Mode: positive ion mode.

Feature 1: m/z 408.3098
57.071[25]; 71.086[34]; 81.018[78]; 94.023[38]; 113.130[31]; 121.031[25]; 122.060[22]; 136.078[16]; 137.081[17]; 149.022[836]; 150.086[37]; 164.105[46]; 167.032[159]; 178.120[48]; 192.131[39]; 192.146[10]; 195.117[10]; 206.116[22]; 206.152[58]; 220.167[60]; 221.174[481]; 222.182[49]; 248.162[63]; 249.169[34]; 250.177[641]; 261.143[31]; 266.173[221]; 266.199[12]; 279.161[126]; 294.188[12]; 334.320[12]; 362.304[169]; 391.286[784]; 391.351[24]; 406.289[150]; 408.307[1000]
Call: Composition C24H42NO4+; not identified further. Likely class: Benzene and substituted derivatives. (p = 0.99). Observed at 3.0 min.
Fragment ions: m/z 71.086 C5H11+ | m/z 81.018 CH5O4+ | m/z 149.022 C8H5O3+ | m/z 167.032 C8H7O4+ | m/z 221.174 C11H25O4+ | m/z 266.173 C15H24NO3+ | m/z 279.161 C16H23O4+ | m/z 362.304 C23H40NO2+ loss of CH2O2 | m/z 391.286 C24H39O4+ loss of NH3 | m/z 408.307 C24H42NO4+ (precursor)

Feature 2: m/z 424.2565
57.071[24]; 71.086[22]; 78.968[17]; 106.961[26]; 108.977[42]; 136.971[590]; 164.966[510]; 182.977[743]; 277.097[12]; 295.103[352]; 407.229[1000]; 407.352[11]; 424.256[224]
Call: Likely formula C20H38O4S2 ([M+NH4]+, ion C20H42NO4S2+). (p = 0.95). Observed at 3.9 min.
Candidates for C20H38O4S2 [M+NH4]+, with the chance of each: CCCCC(CC)COC(=O)CSSCC(=O)OCC(CC)CCCC 29% | CC(C)CCCCCOC(=O)CSSCC(=O)OCCCCCC(C)C 14% | octyl 2-[(2-octoxy-2-oxoethyl)disulfanyl]acetate, CCCCCCCCOC(=O)CSSCC(=O)OCCCCCCCC 7% | CCCCC(C)CCOC(=O)CSSCC(=O)OCCC(C)CCCC 4% | CC(C)CCC(C)COC(=O)CSSCC(=O)OCC(C)CCC(C)C 3% | none of these 43%
Fragment ions: m/z 108.977 C2H5OS2+ | m/z 136.971 C3H5O2S2+ | m/z 164.966 C4H5O3S2+ | m/z 182.977 C4H7O4S2+ | m/z 295.103 C12H23O4S2+ | m/z 407.229 C20H39O4S2+ loss of NH3 | m/z 424.256 C20H42NO4S2+ (precursor)

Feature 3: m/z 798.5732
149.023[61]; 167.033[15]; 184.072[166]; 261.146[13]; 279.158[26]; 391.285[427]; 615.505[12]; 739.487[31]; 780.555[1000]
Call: Unknown. Observed at 4.3 min.

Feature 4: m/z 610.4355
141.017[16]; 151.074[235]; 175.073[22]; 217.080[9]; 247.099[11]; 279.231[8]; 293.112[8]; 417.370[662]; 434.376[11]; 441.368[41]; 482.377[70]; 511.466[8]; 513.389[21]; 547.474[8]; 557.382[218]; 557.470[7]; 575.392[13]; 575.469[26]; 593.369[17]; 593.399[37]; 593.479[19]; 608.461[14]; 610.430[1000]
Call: Likely formula C34H56O8 ([M+NH4]+, ion C34H60NO8+). Likely class: Prenol lipids. (p = 0.99). Observed at 3.1 min.
Candidates for C34H56O8 [M+NH4]+, with the chance of each: Cc1c(OC2OC(C(=O)O)C(O)C(O)C2O)cc2c(c1C)OC(C)(CCCC(C)CCCC(C)CCCC(C)C)CC2 (in silico) 19% | none of these 81%
Fragment ions: m/z 417.370 C28H49O2+ | m/z 482.377 C32H50O3+• | m/z 557.382 C34H53O6+ loss of 2 H2O + NH3 | m/z 610.430 C34H60NO8+ (precursor)

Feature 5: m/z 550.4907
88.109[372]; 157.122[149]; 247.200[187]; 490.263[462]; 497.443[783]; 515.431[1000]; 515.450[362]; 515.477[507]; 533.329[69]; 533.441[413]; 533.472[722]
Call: Unknown. Observed at 4.3 min.

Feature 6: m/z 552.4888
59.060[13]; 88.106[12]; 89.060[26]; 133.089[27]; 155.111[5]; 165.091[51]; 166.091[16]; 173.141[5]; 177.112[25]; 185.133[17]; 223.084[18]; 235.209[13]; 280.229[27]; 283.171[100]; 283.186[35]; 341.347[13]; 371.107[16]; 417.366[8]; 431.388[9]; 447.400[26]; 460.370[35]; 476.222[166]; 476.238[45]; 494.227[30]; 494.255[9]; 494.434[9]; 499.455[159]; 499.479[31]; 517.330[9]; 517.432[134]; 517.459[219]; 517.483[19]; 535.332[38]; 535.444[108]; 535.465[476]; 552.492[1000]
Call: Unknown. Observed at 4.4 min.

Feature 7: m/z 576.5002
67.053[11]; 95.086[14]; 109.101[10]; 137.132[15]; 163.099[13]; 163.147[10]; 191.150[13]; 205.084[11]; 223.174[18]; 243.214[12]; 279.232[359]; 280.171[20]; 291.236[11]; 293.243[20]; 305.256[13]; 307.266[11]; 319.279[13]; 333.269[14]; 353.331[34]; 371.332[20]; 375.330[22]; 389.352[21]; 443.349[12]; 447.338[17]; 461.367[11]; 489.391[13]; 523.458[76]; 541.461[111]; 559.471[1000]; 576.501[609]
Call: Likely formula C36H62O4 ([M+NH4]+, ion C36H66NO4+). (p = 0.96). Observed at 4.4 min.
Fragment ions: m/z 279.232 C18H31O2+ | m/z 541.461 C36H61O3+ loss of H2O + NH3 | m/z 559.471 C36H63O4+ loss of NH3 | m/z 576.501 C36H66NO4+ (precursor)

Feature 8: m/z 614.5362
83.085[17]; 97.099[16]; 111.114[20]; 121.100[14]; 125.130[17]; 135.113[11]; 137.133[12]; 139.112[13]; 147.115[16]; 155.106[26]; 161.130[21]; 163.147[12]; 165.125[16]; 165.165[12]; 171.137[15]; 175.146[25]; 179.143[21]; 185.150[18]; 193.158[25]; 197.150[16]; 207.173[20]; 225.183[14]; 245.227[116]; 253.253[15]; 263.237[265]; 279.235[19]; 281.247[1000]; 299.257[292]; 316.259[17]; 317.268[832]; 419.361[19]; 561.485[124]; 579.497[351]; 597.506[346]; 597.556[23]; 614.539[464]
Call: Likely formula C36H68O6 ([M+NH4]+, ion C36H72NO6+). (p = 0.91). Observed at 2.9 min.
Fragment ions: m/z 245.227 C18H29+ | m/z 263.237 C18H31O+ | m/z 281.247 C18H33O2+ | m/z 299.257 C18H35O3+ | m/z 317.268 C18H37O4+ | m/z 561.485 C36H65O4+ loss of 2 H2O + NH3 | m/z 579.497 C36H67O5+ loss of H2O + NH3 | m/z 597.506 C36H69O6+ loss of NH3 | m/z 614.539 C36H72NO6+ (precursor)

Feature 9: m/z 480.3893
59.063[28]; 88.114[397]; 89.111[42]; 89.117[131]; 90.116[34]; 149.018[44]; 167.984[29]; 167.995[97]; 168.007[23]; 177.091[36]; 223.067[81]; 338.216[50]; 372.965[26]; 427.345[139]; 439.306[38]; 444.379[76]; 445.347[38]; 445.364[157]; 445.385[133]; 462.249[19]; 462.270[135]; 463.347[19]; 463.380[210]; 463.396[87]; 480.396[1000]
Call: No confident match or formula. Observed at 3.4 min.

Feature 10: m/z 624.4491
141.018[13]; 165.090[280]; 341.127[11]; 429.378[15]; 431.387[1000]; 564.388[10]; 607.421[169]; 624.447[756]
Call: Likely formula C35H58O8 ([M+NH4]+, ion C35H62NO8+). Likely class: Prenol lipids. (p = 1.00). Observed at 3.3 min.
Candidates for C35H58O8 [M+NH4]+, with the chance of each: Cc1c(C)c2c(c(C)c1OC1OC(C(=O)O)C(O)C(O)C1O)CCC(C)(CCCC(C)CCCC(C)CCCC(C)C)O2 (in silico) 23% | none of these 77%
Fragment ions: m/z 165.090 C10H13O2+ | m/z 431.387 C29H51O2+ | m/z 607.421 C35H59O8+ loss of NH3 | m/z 624.447 C35H62NO8+ (precursor)

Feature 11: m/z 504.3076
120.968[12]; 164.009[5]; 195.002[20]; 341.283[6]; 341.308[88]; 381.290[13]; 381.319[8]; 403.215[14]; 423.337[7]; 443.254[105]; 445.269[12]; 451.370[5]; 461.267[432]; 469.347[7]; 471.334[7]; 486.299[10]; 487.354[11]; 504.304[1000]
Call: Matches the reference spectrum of LPE 18:0: C23H48NO7P, ion [M+Na]+. (lysophosphatidylethanolamine). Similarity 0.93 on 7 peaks. Observed at 2.5 min.
Fragment ions: m/z 120.968 C2H2O4P+ | m/z 164.009 C2H8NNaO4P+ | m/z 195.002 C3H9NaO6P+ | m/z 443.254 C21H41NaO6P+ loss of C2H7NO | m/z 504.304 C23H48NNaO7P+ (precursor)

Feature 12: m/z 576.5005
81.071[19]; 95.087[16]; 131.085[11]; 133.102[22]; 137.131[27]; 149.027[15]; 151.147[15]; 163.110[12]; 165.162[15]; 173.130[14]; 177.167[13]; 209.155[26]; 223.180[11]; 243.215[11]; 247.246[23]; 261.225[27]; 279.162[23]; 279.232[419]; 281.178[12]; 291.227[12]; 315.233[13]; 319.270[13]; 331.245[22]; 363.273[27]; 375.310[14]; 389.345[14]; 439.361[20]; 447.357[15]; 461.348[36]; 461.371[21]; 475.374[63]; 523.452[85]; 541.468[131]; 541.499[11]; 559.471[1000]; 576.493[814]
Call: Likely formula C36H62O4 ([M+NH4]+, ion C36H66NO4+). (p = 0.96). Observed at 3.9 min.
Fragment ions: m/z 279.232 C18H31O2+ | m/z 523.452 C36H59O2+ loss of 2 H2O + NH3 | m/z 559.471 C36H63O4+ loss of NH3 | m/z 576.493 C36H66NO4+ (precursor)

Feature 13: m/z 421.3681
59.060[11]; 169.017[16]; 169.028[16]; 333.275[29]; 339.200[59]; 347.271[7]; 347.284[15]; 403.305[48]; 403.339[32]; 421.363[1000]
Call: Not annotated. Observed at 3.3 min.

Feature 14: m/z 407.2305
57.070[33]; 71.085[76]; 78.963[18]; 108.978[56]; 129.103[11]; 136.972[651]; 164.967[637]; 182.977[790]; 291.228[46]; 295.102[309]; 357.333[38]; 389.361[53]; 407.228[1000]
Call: Likely formula C20H38O4S2 ([M+H]+, ion C20H39O4S2+). (p = 0.94). Observed at 3.9 min.
Candidates for C20H38O4S2 [M+H]+, with the chance of each: CCCCC(CC)COC(=O)CSSCC(=O)OCC(CC)CCCC 36% | CCCCC(C)CCOC(=O)CSSCC(=O)OCCC(C)CCCC 5% | CC(C)CCC(C)COC(=O)CSSCC(=O)OCC(C)CCC(C)C 5% | octyl 2-[(2-octoxy-2-oxoethyl)disulfanyl]acetate, CCCCCCCCOC(=O)CSSCC(=O)OCCCCCCCC 4% | CCCC(C)C(C)COC(=O)CSSCC(=O)OCC(C)C(C)CCC 4% | none of these 46%
Fragment ions: m/z 57.070 C4H9+ | m/z 71.085 C5H11+ | m/z 108.978 C2H5OS2+ | m/z 136.972 C3H5O2S2+ | m/z 164.967 C4H5O3S2+ | m/z 182.977 C4H7O4S2+ | m/z 295.102 C12H23O4S2+ | m/z 407.228 C20H39O4S2+ (precursor)

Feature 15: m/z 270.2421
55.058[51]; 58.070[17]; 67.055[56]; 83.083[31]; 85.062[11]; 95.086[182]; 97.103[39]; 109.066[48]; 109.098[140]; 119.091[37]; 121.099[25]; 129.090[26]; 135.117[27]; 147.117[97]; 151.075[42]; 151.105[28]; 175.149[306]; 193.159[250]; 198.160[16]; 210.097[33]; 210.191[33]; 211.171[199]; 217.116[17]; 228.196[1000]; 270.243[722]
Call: Composition C16H32NO2+; not identified further. (p = 0.99). Observed at 3.3 min.
Fragment ions: m/z 95.086 C7H11+ | m/z 147.117 C11H15+ | m/z 175.149 C13H19+ loss of C3H13NO2 | m/z 193.159 C13H21O+ loss of C3H11NO | m/z 228.196 C13H26NO2+ loss of C3H6 | m/z 270.243 C16H32NO2+ (precursor)

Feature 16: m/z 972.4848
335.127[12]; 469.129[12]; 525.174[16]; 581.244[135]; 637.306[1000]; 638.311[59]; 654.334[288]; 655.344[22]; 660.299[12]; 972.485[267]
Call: Not annotated. Observed at 2.7 min.

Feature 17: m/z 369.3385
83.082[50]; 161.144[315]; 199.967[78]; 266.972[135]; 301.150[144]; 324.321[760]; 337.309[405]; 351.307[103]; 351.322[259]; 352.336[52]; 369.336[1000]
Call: No confident match or formula. Observed at 4.4 min.

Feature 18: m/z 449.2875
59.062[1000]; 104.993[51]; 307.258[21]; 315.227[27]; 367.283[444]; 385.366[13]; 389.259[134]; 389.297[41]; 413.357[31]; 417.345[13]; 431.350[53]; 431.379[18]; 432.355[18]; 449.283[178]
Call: No annotation. Observed at 3.2 min.

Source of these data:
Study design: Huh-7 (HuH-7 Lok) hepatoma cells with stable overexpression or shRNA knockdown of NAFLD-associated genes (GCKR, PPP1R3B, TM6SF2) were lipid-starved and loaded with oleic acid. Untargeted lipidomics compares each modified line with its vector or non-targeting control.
Run type: pooled QC
Method: positive mode QTOF lipidomics
Data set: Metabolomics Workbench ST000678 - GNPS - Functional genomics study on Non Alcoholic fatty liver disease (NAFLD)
